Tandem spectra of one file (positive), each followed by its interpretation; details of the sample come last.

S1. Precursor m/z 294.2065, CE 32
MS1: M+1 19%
57.0700 [19] "C4H9+";
161.0957 [30] "C11H13O+";
165.0544 [12] "C9H9O3+";
175.1113 [7] "C12H15O+";
179.1062 [9] "C11H15O2+";
203.1062 [31];
221.1169 [100] "C13H17O3+";
277.1794 [11] "C17H25O3+";
294.2061 [8] "C17H28NO3+ precursor"
ID: Ion formula C17H28NO3+; adduct and structure open. Class: Benzene and substituted derivatives. Estimated probability 1.00. Retention 3.3 min.

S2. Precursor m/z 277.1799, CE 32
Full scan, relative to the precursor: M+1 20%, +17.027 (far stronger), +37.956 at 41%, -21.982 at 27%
55.0180 [2];
57.0700 [51] "C4H9+";
59.0493 [2];
81.0699 [2];
93.0696 [3];
95.0853 [3];
107.0854 [2];
109.1010 [3];
121.1010 [3];
123.0800 [4];
133.1008 [2];
135.0798 [2];
137.0594 [7] "C8H9O2+";
161.0594 [2];
161.0958 [56] "C11H13O+";
163.0751 [5] "C10H11O2+";
165.0543 [27] "C9H9O3+";
175.1113 [13] "C12H15O+";
179.1062 [20] "C11H15O2+";
193.1226 [2];
203.1061 [46] "C13H15O2+";
219.1378 [8] "C14H19O2+";
221.1169 [100] "C13H17O3+";
277.1790 [10] "C17H25O3+ precursor"
ID: Ion formula C17H25O3+; adduct and structure open. Estimated probability 1.00. Retention 3.4 min.

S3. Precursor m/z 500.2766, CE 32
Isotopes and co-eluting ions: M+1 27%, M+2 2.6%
55.0544 [3];
57.0336 [4];
67.0542 [15] "C5H7+";
69.0697 [4] "C5H9+";
79.0541 [12] "C6H7+";
81.0698 [11] "C6H9+";
91.0541 [13] "C7H7+";
93.0698 [12] "C7H9+";
95.0854 [12] "C7H11+";
97.0647 [5] "C6H9O+";
105.0698 [8] "C8H9+";
107.0853 [7] "C8H11+";
109.1010 [5] "C8H13+";
117.0697 [6] "C9H9+";
119.0854 [8] "C9H11+";
121.1009 [5];
123.0802 [4];
129.0543 [5] "C6H9O3+";
131.0854 [8] "C10H11+";
133.1008 [5] "C10H13+";
135.1166 [3];
145.1012 [5] "C11H13+";
147.1165 [3];
159.1167 [4];
201.1637 [3];
359.2575 [100] "C23H35O3+";
360.2608 [6];
500.2751 [8] "C25H43NO7P+ precursor"
ID: Level 3: LPE 20:5 | C25H42NO7P | [M+H]+. Double-bond position and branching are not determined. Retention 3.4 min.

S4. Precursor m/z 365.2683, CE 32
69.0698 [19] "C5H9+";
81.0698 [11] "C6H9+";
83.0853 [11] "C6H11+";
93.0697 [8] "C7H9+";
95.0852 [20] "C7H11+";
97.0647 [11] "C6H9O+";
99.0439 [7] "C5H7O2+";
107.0853 [13] "C8H11+";
109.0646 [10] "C7H9O+";
109.1010 [36] "C8H13+";
111.0439 [8] "C6H7O2+";
111.0801 [7] "C7H11O+";
113.0595 [8] "C6H9O2+";
119.0851 [9] "C9H11+";
121.1011 [22];
123.0802 [23];
123.1166 [15];
133.1008 [7] "C10H13+";
135.1163 [7] "C10H15+";
137.0957 [33] "C9H13O+";
151.1113 [14] "C10H15O+";
161.1321 [8] "C12H17+";
177.1272 [7] "C12H17O+";
219.1745 [7] "C15H23O+";
319.2633 [14] "C21H35O2+";
329.2476 [16] "C22H33O2+";
347.2577 [66] "C22H35O3+";
365.2687 [100] "C22H37O4+ precursor"
ID: Ion formula C22H37O4+; adduct and structure open. Estimated probability 0.99. Retention 3.4 min.

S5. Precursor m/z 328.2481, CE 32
55.0543 [29] "C4H7+";
57.0700 [23] "C4H9+";
67.0542 [24] "C5H7+";
69.0699 [55] "C5H9+";
72.0807 [50];
81.0696 [46] "C6H9+";
83.0854 [36] "C6H11+";
95.0855 [60] "C7H11+";
97.0646 [43] "C6H9O+";
97.1011 [28] "C7H13+";
107.0857 [44] "C8H11+";
109.1010 [100] "C8H13+";
111.0437 [31] "C6H7O2+";
111.0806 [25] "C7H11O+";
119.0850 [25] "C9H11+";
121.1008 [47];
123.0802 [51];
123.1163 [42];
125.0957 [80] "C8H13O+";
137.0961 [32] "C9H13O+";
275.2000 [30] "C18H27O2+";
283.2630 [31];
293.2108 [80] "C18H29O3+";
293.2475 [30];
311.1477 [36];
311.2211 [44] "C18H31O4+";
311.2575 [61];
311.2950 [38]
ID: Ion formula C18H34NO4+; adduct and structure open. Estimated probability 0.99. Retention 3.4 min.

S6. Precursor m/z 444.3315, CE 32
55.0544 [27] "C4H7+";
67.0543 [28] "C5H7+";
69.0699 [69] "C5H9+";
81.0697 [34] "C6H9+";
83.0855 [55] "C6H11+";
85.0647 [25] "C5H9O+";
93.0697 [25] "C7H9+";
95.0853 [77] "C7H11+";
97.0647 [81] "C6H9O+";
99.0437 [44] "C5H7O2+";
99.0804 [28] "C6H11O+";
101.0596 [34] "C5H9O2+";
107.0852 [41] "C8H11+";
109.0646 [24] "C7H9O+";
109.1010 [100] "C8H13+";
111.0801 [31] "C7H11O+";
113.0594 [36] "C6H9O2+";
115.0758 [31] "C6H11O2+";
121.1008 [50];
123.0801 [80];
123.1167 [63];
125.0959 [27] "C8H13O+";
127.0751 [25] "C7H11O2+";
137.0956 [33] "C9H13O+";
141.0906 [43] "C8H13O2+";
367.2838 [25] "C22H39O4+";
426.3695 [29];
427.3095 [34]
ID: Ion C24H46NO6+, likely [M+NH4]+ of C24H42O6; structure open. Estimated probability 0.93. Retention 3.4 min.

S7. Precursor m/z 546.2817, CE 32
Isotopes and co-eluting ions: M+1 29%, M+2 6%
55.0545 [6] "C4H7+";
67.0542 [14] "C5H7+";
69.0699 [9] "C5H9+";
79.0541 [10] "C6H7+";
81.0698 [15] "C6H9+";
83.0854 [5] "C6H11+";
88.0393 [6] "C3H6NO2+";
91.0541 [10] "C7H7+";
93.0699 [11] "C7H9+";
95.0855 [14] "C7H11+";
97.0647 [12] "C6H9O+";
99.0440 [8] "C5H7O2+";
101.0595 [4] "C5H9O2+";
105.0698 [8] "C8H9+";
107.0854 [7] "C8H11+";
109.0652 [5] "C7H9O+";
109.1008 [7] "C8H13+";
111.0803 [4] "C7H11O+";
113.0595 [5] "C6H9O2+";
119.0853 [8] "C9H11+";
121.1009 [9];
123.0802 [9];
123.1164 [4];
129.0543 [5] "C6H9O3+";
133.1011 [7] "C10H13+";
203.1788 [7] "C15H23+";
269.2252 [4];
361.2734 [100] "C23H37O3+"
ID: Ion formula C26H45NO9P+; adduct and structure open. Class: Glycerophospholipids. Estimated probability 0.99. Retention 3.5 min.

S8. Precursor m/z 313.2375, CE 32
55.0544 [29] "C4H7+";
57.0700 [37] "C4H9+";
67.0541 [25] "C5H7+";
69.0698 [100] "C5H9+";
71.0854 [28] "C5H11+";
81.0698 [34] "C6H9+";
83.0854 [67] "C6H11+";
91.0542 [52] "C7H7+";
93.0697 [21] "C7H9+";
95.0853 [69] "C7H11+";
97.0647 [33] "C6H9O+";
97.1010 [35] "C7H13+";
107.0854 [29] "C8H11+";
109.1010 [85] "C8H13+";
111.1166 [36] "C8H15+";
113.0592 [22] "C6H9O2+";
121.1011 [41];
123.0802 [39];
123.1166 [48];
125.1322 [26] "C9H17+";
137.0957 [41] "C9H13O+";
155.1063 [46] "C9H15O2+";
172.1696 [21];
235.2052 [53] "C16H27O+";
249.2205 [26] "C17H29O+";
277.2154 [26] "C18H29O2+";
295.2266 [52] "C18H31O3+";
313.2351 [24] "C18H33O4+ precursor"
ID: Ion formula C18H33O4+; adduct and structure open. Estimated probability 0.99. Retention 3.5 min.

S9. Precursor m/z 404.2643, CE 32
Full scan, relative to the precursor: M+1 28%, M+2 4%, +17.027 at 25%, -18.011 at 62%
55.0543 [30] "C4H7+";
59.0491 [20] "C3H7O+";
67.0542 [23] "C5H7+";
69.0697 [38] "C5H9+";
71.0491 [20] "C4H7O+";
73.0647 [21] "C4H9O+";
81.0698 [29] "C6H9+";
83.0854 [22] "C6H11+";
85.0644 [22] "C5H9O+";
95.0853 [49] "C7H11+";
97.0647 [100] "C6H9O+";
99.0438 [85] "C5H7O2+";
99.0804 [37] "C6H11O+";
101.0596 [47] "C5H9O2+";
107.0852 [29] "C8H11+";
109.0647 [23] "C7H9O+";
109.1012 [39] "C8H13+";
111.0800 [32] "C7H11O+";
113.0594 [44] "C6H9O2+";
115.0751 [42] "C6H11O2+";
121.1008 [35];
123.0803 [61];
123.1166 [26];
125.0958 [22] "C8H13O+";
141.0906 [25] "C8H13O2+";
157.0859 [35] "C8H13O3+";
169.0854 [23] "C9H13O3+";
202.2168 [40] "C12H28NO+"
ID: Ion formula C20H38NO7+; adduct and structure open. Estimated probability 0.97. Retention 3.5 min.

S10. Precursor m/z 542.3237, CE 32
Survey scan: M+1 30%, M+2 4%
60.0808 [10] "C3H10N+";
71.0727 [2];
86.0963 [32] "C5H12N+";
104.1068 [75] "C5H14NO+";
124.9995 [16] "C2H6O4P+";
184.0728 [100] "C5H15NO4P+";
524.3118 [8] "C28H47NO6P+";
542.3229 [87] "C28H49NO7P+ precursor"
ID: LPC 20:5, C28H48NO7P, [M+H]+; lysophosphatidylcholine by its class-specific fragments. Retention 3.5 min.

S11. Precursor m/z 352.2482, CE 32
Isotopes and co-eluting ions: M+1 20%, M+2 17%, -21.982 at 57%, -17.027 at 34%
55.0544 [39] "C4H7+";
67.0542 [34] "C5H7+";
69.0698 [32] "C5H9+";
81.0699 [31] "C6H9+";
83.0490 [39] "C5H7O+";
83.0855 [36] "C6H11+";
93.0698 [33] "C7H9+";
95.0490 [34] "C6H7O+";
95.0854 [82] "C7H11+";
97.0648 [39] "C6H9O+";
99.0440 [15] "C5H7O2+";
107.0854 [33] "C8H11+";
109.0646 [42] "C7H9O+";
109.1011 [64] "C8H13+";
113.0595 [100] "C6H9O2+";
121.1009 [23];
123.0802 [47];
135.0798 [14] "C9H11O+";
135.1166 [17] "C10H15+";
137.0958 [45] "C9H13O+";
153.0903 [13] "C9H13O2+";
163.1111 [12] "C11H15O+";
165.1271 [13] "C11H17O+";
181.1220 [39] "C11H17O2+";
191.1424 [42] "C13H19O+";
193.1584 [15] "C13H21O+";
317.2100 [14];
335.2210 [23] "C18H32NaO4+"
ID: Ion formula C18H35NNaO4+; adduct and structure open. Another ion of the same compound would help confirm this. Estimated probability 0.91. Retention 3.5 min.

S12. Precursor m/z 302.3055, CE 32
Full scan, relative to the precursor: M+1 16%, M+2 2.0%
57.0701 [2] "C4H9+";
69.0697 [1] "C5H9+";
70.0651 [3];
71.0853 [1] "C5H11+";
88.0755 [7];
95.0855 [2] "C7H11+";
97.0647 [4] "C6H9O+";
99.0440 [4];
101.0596 [2] "C5H9O2+";
102.0915 [2];
106.0863 [4];
107.0853 [1] "C8H11+";
109.0644 [1];
109.1010 [2] "C8H13+";
113.0600 [1];
115.0751 [1] "C6H11O2+";
121.1006 [1];
123.0801 [2];
127.0752 [1];
137.0960 [1];
157.0862 [2];
167.1061 [2];
169.0854 [1];
267.1586 [2];
284.2939 [4] "C18H38NO+";
285.1325 [2];
285.1696 [2];
302.3050 [100] "C18H40NO2+ precursor"
ID: Ion formula C18H40NO2+; adduct and structure open. Estimated probability 1.00. Retention 3.5 min.

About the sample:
Sample origin: Mus musculus
Acquired on: Thermo Q Exactive HF hybrid Orbitrap
Medium: standard chow diet
Material: liver
Dataset: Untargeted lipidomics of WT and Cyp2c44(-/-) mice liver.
